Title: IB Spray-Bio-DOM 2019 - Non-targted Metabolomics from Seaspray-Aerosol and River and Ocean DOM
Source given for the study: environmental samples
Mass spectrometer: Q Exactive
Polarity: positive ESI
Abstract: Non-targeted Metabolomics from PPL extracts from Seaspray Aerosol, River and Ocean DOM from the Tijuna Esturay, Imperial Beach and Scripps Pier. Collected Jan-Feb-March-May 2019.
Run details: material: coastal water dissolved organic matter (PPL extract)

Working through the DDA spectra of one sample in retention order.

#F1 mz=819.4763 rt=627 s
146.9820	12
184.0734	3
203.0446	3
221.0555	4	C6H15NaO5P+
227.2013	2
321.1443	15	C12H27NaO6P+
421.2332	100	C18H39NaO7P+
Interpretation: The ion is C36H78NaO14P2+. Likely class: Organic phosphoric acids and derivatives.

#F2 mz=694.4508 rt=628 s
85.1014	18	C6H13+
87.0443	5	C4H7O2+
89.0599	44	C4H9O2+
98.9844	7	H4O4P+
117.0912	5	C6H13O2+
125.0001	100	C2H6O4P+
133.0861	24
169.0263	38	C4H10O5P+
177.1124	7
213.0525	10	C6H14O6P+
257.0788	9	C8H18O7P+
301.1049	7	C10H22O8P+
495.2209	15	C18H40O13P+ (loss of C13H29N)
677.4247	59	C31H66O13P+ (loss of NH3)
Interpretation: Ion C31H69NO13P+, likely [M+NH4]+ of C31H65O13P; structure open. Likely class: Organic phosphoric acids and derivatives.
Chance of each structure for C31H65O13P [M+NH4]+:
CCCCCCCCCCCCCOCCOCCOCCOCCOCCOCCOCCOCCOCCOP(=O)(O)O 30%
other 70%

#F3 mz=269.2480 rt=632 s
81.0701	21	C6H9+ (loss of C11H24O2)
83.0858	29	C6H11+ (loss of C11H22O2)
95.0857	36	C7H11+ (loss of C10H22O2)
107.0857	20	C8H11+ (loss of C9H22O2)
109.1014	100	C8H13+ (loss of C9H20O2)
111.1170	21	C8H15+ (loss of C9H18O2)
121.1013	23	C9H13+ (loss of C8H20O2)
123.1170	73	C9H15+ (loss of C8H18O2)
127.1119	23	C8H15O+ (loss of C9H18O)
135.1170	20	C10H15+ (loss of C7H18O2)
137.1327	39	C10H17+ (loss of C7H16O2)
149.1327	26
163.1483	22
191.1796	27	C14H23+ (loss of C3H10O2)
Interpretation: Ion C17H33O2+, likely [M+H]+ of C17H32O2; structure open.

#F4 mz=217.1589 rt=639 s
119.0858	2	C9H11+ (loss of C6H10O)
133.1014	3
143.0858	2	C11H11+ (loss of C4H10O)
156.0937	1
157.1015	5	C12H13+ (loss of C3H8O)
159.1171	3	C12H15+ (loss of C3H6O)
161.0963	3	C11H13O+ (loss of C4H8)
170.1092	3	C13H14+•
171.1171	17	C13H15+ (loss of C2H6O)
173.1327	2	C13H17+ (loss of C2H4O)
175.1485	3	C13H19+ (loss of C2H2O)
184.1249	2	C14H16+•
199.1484	14	C15H19+ (loss of H2O)
217.1592	100	C15H21O+ (precursor)
Interpretation: The ion is C15H21O+.

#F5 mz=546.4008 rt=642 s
85.1014	22	C6H13+
87.0443	10	C4H7O2+
89.0599	100
121.0650	35	C8H9O+
133.0861	73
147.0805	12	C10H11O+
149.0965	9	C10H13O+
165.0914	25	C10H13O2+
177.1127	17
209.1175	13	C12H17O3+
247.2060	23	C17H27O+
291.2323	36	C19H31O2+
403.2341	17	C20H35O8+ (loss of C9H21N)
529.3748	19	C29H53O8+ (loss of NH3)
Interpretation: The ion is C29H56NO8+. Likely class: Benzene and substituted derivatives.

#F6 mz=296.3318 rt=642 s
84.0810	14	C5H10N+
86.0603	1
154.1593	2	C10H20N+ (loss of C10H22)
155.1670	1
156.1750	36	C10H22N+ (loss of C10H20)
182.1906	3	C12H24N+ (loss of C8H18)
183.1988	1
184.2063	27	C12H26N+ (loss of C8H16)
210.2218	1
296.3317	100	C20H42N+ (precursor)
Interpretation: Ion C20H42N+, likely [M]+ of C20H42N; structure open.

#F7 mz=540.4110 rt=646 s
85.1014	27	C6H13+
87.0443	20	C4H7O2+
89.0599	39	C4H9O2+
103.0391	100	C4H7O3+
103.0755	19	C5H11O2+
131.0705	8	C6H11O3+
133.0861	32
147.0654	13	C6H11O4+
177.1125	8
227.2010	17	C14H27O2+
235.1180	7	C10H19O6+
241.2168	13	C15H29O2+
341.1812	13	C14H29O9+ (loss of C13H29N)
523.3860	6	C27H55O9+ (loss of NH3)
Interpretation: Ion C27H58NO9+, likely [M+NH4]+ of C27H54O9; structure open.
Chance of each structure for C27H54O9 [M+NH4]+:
CCCCCCCCCCCCCOCCOCCOCCOCCOCCOCCOCC(=O)O 13%
other 87%

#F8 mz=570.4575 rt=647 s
76.0397	6
85.1014	31	C6H13+
87.0443	13	C4H7O2+
89.0599	100	C4H9O2+
103.0392	50	C4H7O3+
103.0756	8	C5H11O2+
111.1170	5	C8H15+
117.0912	7	C6H13O2+
133.0861	66
177.1125	22
227.2010	38	C14H27O2+
312.2536	6	C18H34NO3+
371.2282	10	C16H35O9+ (loss of C13H29N)
553.4346	10
Interpretation: The ion is C29H64NO9+. Likely class: Organooxygen compounds.

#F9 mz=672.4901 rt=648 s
85.1014	24	C6H13+
87.0443	21	C4H7O2+
89.0599	48	C4H9O2+
103.0392	100	C4H7O3+
103.0755	10	C5H11O2+
117.0912	7	C6H13O2+
131.0706	9	C6H11O3+
133.0861	35
147.0655	12	C6H11O4+
177.1125	12
184.0736	12	C9H12O4+•
191.0919	5	C8H15O5+
235.1180	5	C10H19O6+
241.2168	8	C15H29O2+
Interpretation: Ion C33H70NO12+, likely [M+NH4]+ of C33H66O12; structure open. Likely class: Carboxylic acids and derivatives.

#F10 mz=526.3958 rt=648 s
85.1014	34	C6H13+
87.0443	19	C4H7O2+
89.0599	100	C4H9O2+
103.0392	94	C4H7O3+
103.0755	24	C5H11O2+
131.0705	7	C6H11O3+
133.0862	60
147.0655	9	C6H11O4+
147.1018	8	C7H15O3+
177.1125	18
227.2010	26	C14H27O2+
257.2480	8	C16H33O2+
327.2020	12	C14H31O8+ (loss of C12H25NO)
509.4033	9
Interpretation: Ion C26H56NO9+, likely [M+NH4]+ of C26H52O9; structure open.
Chance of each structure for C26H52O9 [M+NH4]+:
CCCCCCCCCCCCOCCOCCOCCOCCOCCOCCOCC(=O)O 18%
other 82%

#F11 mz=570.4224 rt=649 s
85.1014	29	C6H13+
87.0443	13	C4H7O2+
89.0599	100	C4H9O2+
97.1014	5	C7H13+
99.1170	5	C7H15+
103.0392	42	C4H7O3+
103.0756	7
111.1171	6	C8H15+
117.0912	7	C6H13O2+
133.0862	64
177.1125	22
227.2010	28	C14H27O2+
371.2282	9	C16H35O9+ (loss of C12H25NO)
553.4346	9
Interpretation: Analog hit: Polidocanol | CCCCCCCCCCCCOCCOCCOCCOCCOCCOCCOCCOCCOCCO | [M+NH4]+ | delta -30.0470 | -C2H6. Formula C28H56O10, [M+NH4]+. The scaffold is a hypothesis.

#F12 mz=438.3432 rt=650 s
85.1014	26	C6H13+
87.0442	17	C4H7O2+
89.0599	58	C4H9O2+
103.0391	100	C4H7O3+
103.0755	74	C5H11O2+
121.0861	15	C5H13O3+
131.0704	11	C6H11O3+
133.0860	31
147.0654	10	C6H11O4+
147.1017	9	C7H15O3+
207.1230	16	C9H19O5+
227.2008	10	C14H27O2+
239.1492	9	C10H23O6+ (loss of C12H25NO)
253.1285	10	C10H21O7+ (loss of C12H27N)
Interpretation: Ion C22H48NO7+, likely [M+NH4]+ of C22H44O7; structure open.
Chance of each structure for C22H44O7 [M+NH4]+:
3,6,9,12,15-Pentaoxaheptacosanoicacid, CCCCCCCCCCCCOCCOCCOCCOCCOCC(=O)O 49%
other 51%

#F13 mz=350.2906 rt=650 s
85.1013	24	C6H13+
87.0442	53	C4H7O2+
89.0598	27
103.0391	89	C4H7O3+
103.0754	100	C5H11O2+
107.0703	43	C4H11O3+
119.0704	42	C5H11O3+
147.0653	24	C6H11O4+
151.0966	12	C6H15O4+ (loss of C12H25NO)
165.0759	20	C6H13O5+ (loss of C12H27N)
227.2006	3
287.2584	4
333.2637	7	C18H37O5+ (loss of NH3)
333.3009	4
Interpretation: Ion C18H40NO5+, likely [M+NH4]+ of C18H36O5; structure open.

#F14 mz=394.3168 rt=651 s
85.1014	54	C6H13+
87.0443	53	C4H7O2+
89.0599	100	C4H9O2+
103.0391	65	C4H7O3+
103.0755	25	C5H11O2+
133.0861	40
147.1018	28	C7H15O3+
163.0968	52	C7H15O4+
191.0917	14	C8H15O5+
195.1230	69	C8H19O5+ (loss of C12H25NO)
209.1023	15	C8H17O6+ (loss of C12H27N)
227.2010	18
359.2799	18	C20H39O5+ (loss of H2O + NH3)
377.3285	35
Interpretation: Ion C20H44NO6+, likely [M+NH4]+ of C20H40O6; structure open.

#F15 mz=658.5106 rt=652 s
85.1014	19	C6H13+
87.0443	10	C4H7O2+
89.0599	100	C4H9O2+
99.1170	3	C7H15+
117.0912	5	C6H13O2+
131.0706	3	C6H11O3+
133.0862	67
177.1125	21
183.2111	3
221.1389	4	C10H21O5+
227.2010	38
459.2809	6
641.4847	4	C33H69O11+ (loss of NH3)
658.5200	3
Interpretation: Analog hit: Polidocanol | CCCCCCCCCCCCOCCOCCOCCOCCOCCOCCOCCOCCOCCO | [M+NH4]+ | delta +58.0419 | +C3H6O. Ion C33H72NO11+, neutral C33H68O11. The link is tentative.

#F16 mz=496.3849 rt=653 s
85.1014	20	C6H13+
87.0443	22	C4H7O2+
89.0599	47	C4H9O2+
103.0391	100	C4H7O3+
103.0754	17	C5H11O2+
131.0705	17	C6H11O3+
133.0861	26
147.0654	11	C6H11O4+
147.1017	10	C7H15O3+
163.0967	8	C7H15O4+
175.0967	9	C8H15O4+
177.1124	13
269.1599	8	C11H25O7+
297.1548	26	C12H25O8+ (loss of C13H29N)
Interpretation: Ion C25H54NO8+, likely [M+NH4]+ of C25H50O8; structure open.
Chance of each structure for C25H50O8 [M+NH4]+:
CCCCCCCCCCCCCOCCOCCOCCOCCOCCOCC(=O)O 28%
other 72%

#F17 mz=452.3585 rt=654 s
85.1014	23	C6H13+
87.0442	24	C4H7O2+
89.0599	46	C4H9O2+
103.0391	100	C4H7O3+
103.0755	43	C5H11O2+
121.0861	27	C5H13O3+
131.0704	22	C6H11O3+
133.0861	45
147.0653	13	C6H11O4+
163.0967	5	C7H15O4+
207.1230	35	C9H19O5+
235.1180	20	C10H19O6+
253.1285	36	C10H21O7+ (loss of C13H29N)
435.3322	7	C23H47O7+ (loss of NH3)
Interpretation: Ion C23H50NO7+, likely [M+NH4]+ of C23H46O7; structure open. Likely class: Carboxylic acids and derivatives.

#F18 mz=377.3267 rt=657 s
85.1014	29	C6H13+
89.0599	100
99.1170	2
107.0704	8	C4H11O3+
123.0806	7	C8H11O+
130.0865	2
133.0861	48
151.0967	9	C6H15O4+
177.1125	9
195.1230	53	C8H19O5+ (loss of C13H26)
227.2010	6
377.3258	4	C21H45O5+ (precursor)
Interpretation: The ion is C21H45O5+. Likely class: Organooxygen compounds.

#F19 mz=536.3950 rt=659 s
153.0912	24	C9H13O2+
209.1177	14	C12H17O3+
209.1537	15	C13H21O2+
237.1124	24	C13H17O4+
238.1805	5	C14H24NO2+
255.1231	5	C13H19O5+
293.1750	8	C17H25O4+
311.1858	8	C17H27O5+
426.3372	3	C28H44NO2+ (loss of C3H10O4)
444.3478	5	C28H46NO3+ (loss of C3H8O3)
500.3737	5	C31H50NO4+ (loss of 2 H2O)
501.3217	7
518.3846	10	C31H52NO5+ (loss of H2O)
536.3953	100	C31H54NO6+ (precursor)
Interpretation: Best ion formula, uncertain: C31H54NO6+.

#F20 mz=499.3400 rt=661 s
85.1014	18	C6H13+
89.0599	83	C4H9O2+
98.9843	10	H4O4P+
125.0000	54	C2H6O4P+
133.0861	26
169.0263	25	C4H10O5P+
177.1124	17
187.0368	5	C4H12O6P+
213.0526	5	C6H14O6P+
231.0632	6	C6H16O7P+
257.0789	6	C8H18O7P+
275.0894	100	C8H20O8P+
317.1366	2
457.2931	46	C21H46O8P+ (loss of C3H6)
Interpretation: Ion C24H52O8P+, likely [M+H]+ of C24H51O8P; structure open. Likely class: Organic phosphoric acids and derivatives.
Chance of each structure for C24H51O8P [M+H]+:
CCCCCCCCCCCCCCCCOCCOCCOCCOCCOP(=O)(O)O 23%
other 77%

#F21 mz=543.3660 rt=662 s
85.1014	23	C6H13+
89.0599	81	C4H9O2+
98.9843	11	H4O4P+
125.0001	100	C2H6O4P+
133.0862	75
169.0264	45	C4H10O5P+
177.1126	6
213.0528	11	C6H14O6P+
231.0635	6	C6H16O7P+
257.0791	9	C8H18O7P+
275.0890	6	C8H20O8P+
301.1048	5	C10H22O8P+
319.1158	87	C10H24O9P+
501.3196	58	C23H50O9P+ (loss of C3H6)
Interpretation: Ion C26H56O9P+, likely [M+H]+ of C26H55O9P; structure open. Likely class: Organic phosphoric acids and derivatives.
Chance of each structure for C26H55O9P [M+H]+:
CCCCCCCCCCCCCCCCOCCOCCOCCOCCOCCOP(=O)(O)O 30%
CCCCCCCCOCCOCCOCCOCCOCCOP(=O)(O)OCCCCCCCC (in silico) 3%
other 67%

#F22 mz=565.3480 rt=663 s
89.0599	6	C4H9O2+
133.0860	4
243.1206	5	C10H20NaO5+
261.1316	2
323.0871	33	C10H21NaO8P+
381.2976	3
425.3236	2
443.3350	100	C23H48NaO6+ (loss of C3H7O3P)
523.3015	56	C23H49NaO9P+ (loss of C3H6)
565.3487	88	C26H55NaO9P+ (precursor)
Interpretation: Ion C26H55NaO9P+, likely [M+Na]+ of C26H55O9P; structure open. Likely class: Organic phosphoric acids and derivatives. This ion alone may not settle the call.

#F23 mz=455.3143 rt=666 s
81.0702	2
85.1014	9	C6H13+
89.0599	58	C4H9O2+
95.0857	3
98.9843	6	H4O4P+
109.1015	3
125.0001	18	C2H6O4P+
133.0861	52
143.0107	4
169.0263	8	C4H10O5P+
187.0372	5	C4H12O6P+
231.0633	100	C6H16O7P+
413.2670	24	C19H42O7P+ (loss of C3H6)
437.3033	5	C22H46O6P+ (loss of H2O)
Interpretation: Ion C22H48O7P+, likely [M+H]+ of C22H47O7P; structure open. Likely class: Organic phosphoric acids and derivatives.
Chance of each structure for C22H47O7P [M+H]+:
2-[2-(2-hexadecoxyethoxy)ethoxy]ethyl dihydrogen phosphate, CCCCCCCCCCCCCCCCOCCOCCOCCOP(=O)(O)O 12%
CCCCC(CC)COP(=O)(OCCOCCOCCO)OCC(CC)CCCC (in silico) 5%
CCCCCCCCOP(=O)(OCCCCCCCC)OCCOCCOCCO (in silico) 3%
other 80%

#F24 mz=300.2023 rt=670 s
87.0443	2
89.0599	100	C4H9O2+
107.0704	3
130.0864	2
133.0861	59
177.1124	19
195.1230	3
239.1492	4
283.1756	45	C12H27O7+ (loss of NH3)
Interpretation: Hexaethylene glycol, OCCOCCOCCOCCOCCOCCO or a close isomer (C12H26O7, [M+NH4]+). Likely class: Organooxygen compounds.
Chance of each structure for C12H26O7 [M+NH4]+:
Hexaethylene glycol, OCCOCCOCCOCCOCCOCCO 47%
other 53%

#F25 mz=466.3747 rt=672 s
85.1014	26	C6H13+
87.0443	23	C4H7O2+
89.0599	53
103.0391	100	C4H7O3+
103.0755	71	C5H11O2+
117.0548	50	C5H9O3+
121.0861	17	C5H13O3+
131.0704	13	C6H11O3+
133.0861	29
147.0654	10	C6H11O4+
207.1230	17	C9H19O5+
253.1285	11	C10H21O7+
267.1443	10	C11H23O7+ (loss of C13H29N)
449.3469	9	C24H49O7+ (loss of NH3)
Interpretation: Best ion formula, uncertain: C24H52NO7+.
Chance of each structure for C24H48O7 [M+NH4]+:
CCCCCCCCCCCCCCOCCOCCOCCOCCOCC(=O)O 31%
other 69%

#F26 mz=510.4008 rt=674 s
85.1014	33	C6H13+
87.0443	31	C4H7O2+
89.0599	85	C4H9O2+
103.0392	100	C4H7O3+
103.0755	28	C5H11O2+
117.0548	84	C5H9O3+
131.0705	14	C6H11O3+
133.0861	32
147.0654	11	C6H11O4+
147.1018	20	C7H15O3+
177.1127	14
191.0914	9	C8H15O5+
285.2795	9	C18H37O2+
311.1708	11	C13H27O8+ (loss of C13H29N)
Interpretation: Ion C26H56NO8+, likely [M+NH4]+ of C26H52O8; structure open. Likely class: Carboxylic acids and derivatives.
Chance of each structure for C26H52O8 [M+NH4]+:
CCCCCCCCCCCCCOCCOCCOCCOCCOCCOCC(=O)OC 52%
other 48%

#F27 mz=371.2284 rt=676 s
87.0443	5	C4H7O2+
89.0599	100	C4H9O2+
130.0866	3
133.0861	56
177.1125	13
371.2284	4	C16H35O9+ (precursor)
Interpretation: The ion is C16H35O9+. Likely class: Organooxygen compounds.

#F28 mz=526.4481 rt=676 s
76.0397	100	C2H6NO2+
81.0702	14	C6H9+
83.0858	18	C6H11+
87.0443	19	C4H7O2+
95.0857	15	C7H11+
97.1014	15	C7H13+
109.1014	18	C8H13+
121.1013	20	C9H13+
135.1171	18	C10H15+
227.2010	54	C14H27O2+
284.2227	23	C16H30NO3+
298.2383	48	C17H32NO3+
312.2539	25	C18H34NO3+
316.2490	15	C17H34NO4+
Interpretation: Ion C31H60NO5+, likely [M+H]+ of C31H59NO5; structure open. Likely class: Carboxylic acids and derivatives.

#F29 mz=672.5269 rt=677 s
83.0859	4	C6H11+
85.1014	18	C6H13+
87.0443	9	C4H7O2+
89.0599	100	C4H9O2+
97.1014	5	C7H13+
107.0706	3
111.1171	4	C8H15+
117.0912	8	C6H13O2+
131.0704	3
133.0861	53
177.1124	17
221.1390	3
285.2789	5	C18H37O2+
655.4973	4
Interpretation: Ion C34H74NO11+, likely [M+NH4]+ of C34H70O11; structure open.
Chance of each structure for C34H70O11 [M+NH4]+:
CCCCCCCCCCCCCCOCCOCCOCCOCCOCCOCCOCCOCCOCCOCCO 50%
other 50%

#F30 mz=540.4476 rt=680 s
83.0858	4	C6H11+
85.1014	17	C6H13+
87.0442	4
89.0599	100
97.1013	6	C7H13+
111.1170	4
117.0911	5	C6H13O2+
130.0864	3
133.0861	59
177.1124	19
285.2791	7	C18H37O2+
327.2017	9	C14H31O8+
329.3053	4
523.4210	14	C28H59O8+ (loss of NH3)
Interpretation: Ion C28H62NO8+, likely [M+NH4]+ of C28H58O8; structure open. Likely class: Organooxygen compounds.
Chance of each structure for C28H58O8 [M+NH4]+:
CCCCCCCCCCCCCCOCCOCCOCCOCCOCCOCCOCCO 50%
other 50%
